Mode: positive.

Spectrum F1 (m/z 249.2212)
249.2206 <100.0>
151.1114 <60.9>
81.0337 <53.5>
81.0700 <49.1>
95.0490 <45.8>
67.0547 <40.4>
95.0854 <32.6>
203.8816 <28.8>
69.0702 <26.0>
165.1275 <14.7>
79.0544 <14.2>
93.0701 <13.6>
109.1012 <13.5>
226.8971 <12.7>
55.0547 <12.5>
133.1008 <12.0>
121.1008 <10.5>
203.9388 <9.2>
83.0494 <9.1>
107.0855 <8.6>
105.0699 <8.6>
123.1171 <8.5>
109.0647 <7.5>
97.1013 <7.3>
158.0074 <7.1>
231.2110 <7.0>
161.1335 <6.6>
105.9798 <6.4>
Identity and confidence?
Ion formula C17H29O+; adduct and structure open. Estimated probability 1.00. It comes off at 7.6 min.
Peak assignments: 249.2206 precursor; 231.2110 C17H27+; 165.1275 C11H17O+; 161.1335 C12H17+; 151.1114 C10H15O+; 133.1008 C10H13+; 123.1171 C9H15+; 121.1008 C9H13+; 109.1012 C8H13+; 109.0647 C7H9O+; 107.0855 C8H11+; 105.0699 C8H9+; 97.1013 C7H13+; 95.0854 C7H11+; 95.0490 C6H7O+; 93.0701 C7H9+; 83.0494 C5H7O+; 81.0700 C6H9+; 81.0337 C5H5O+; 79.0544 C6H7+; 69.0702 C5H9+; 67.0547 C5H7+; 55.0547 C4H7+

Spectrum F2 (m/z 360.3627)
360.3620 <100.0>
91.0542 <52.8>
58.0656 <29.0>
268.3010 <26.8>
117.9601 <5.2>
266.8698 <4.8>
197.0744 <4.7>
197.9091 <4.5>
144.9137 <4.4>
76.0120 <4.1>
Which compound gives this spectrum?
[M]+ of C25H46N: Cetalkonium, CCCCCCCCCCCCCCCC[N+](C)(C)Cc1ccccc1, or an isomer much like it. Likely class: Benzene and substituted derivatives. Estimated probability 0.95. It comes off at 7.6 min.
Peak assignments: 360.3620 precursor; 268.3010 C18H38N+; 91.0542 C7H7+; 58.0656 C3H8N+
Structure candidates for C25H46N [M]+, most likely first: Cetalkonium, CCCCCCCCCCCCCCCC[N+](C)(C)Cc1ccccc1, p=95%; something else, p=5%

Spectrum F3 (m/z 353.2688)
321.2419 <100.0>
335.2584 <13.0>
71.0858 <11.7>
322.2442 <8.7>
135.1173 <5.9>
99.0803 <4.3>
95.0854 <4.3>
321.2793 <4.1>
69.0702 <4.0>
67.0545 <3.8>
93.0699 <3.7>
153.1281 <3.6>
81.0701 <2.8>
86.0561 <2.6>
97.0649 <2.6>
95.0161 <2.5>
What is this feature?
Ion C21H37O4+, likely [M+H]+ of C21H36O4; structure open. Estimated probability 0.81. It comes off at 7.6 min.
Peak assignments: 335.2584 C21H35O3+; 321.2419 C20H33O3+; 135.1173 C10H15+; 99.0803 C6H11O+; 95.0854 C7H11+; 71.0858 C5H11+; 69.0702 C5H9+
Structure candidates for C21H36O4 [M+H]+, most likely first: methyl 8-[5-(3-oxooct-1-enyl)oxolan-2-yl]octanoate, CCCCCC(=O)C=CC1CCC(CCCCCCCC(=O)OC)O1, p=21%; CCCCCC(=O)CC=C1CCC(O)C1CCCCCCC(=O)OC, p=10%; something else, p=69%

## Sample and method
Source: Mus musculus
Mass spectrometer: Q Exactive
Extract: methanol-water (1:1)
Method: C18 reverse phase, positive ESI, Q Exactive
Sex: female
Material: uterus
Title: ABX 3D Mouse Plates 17-21
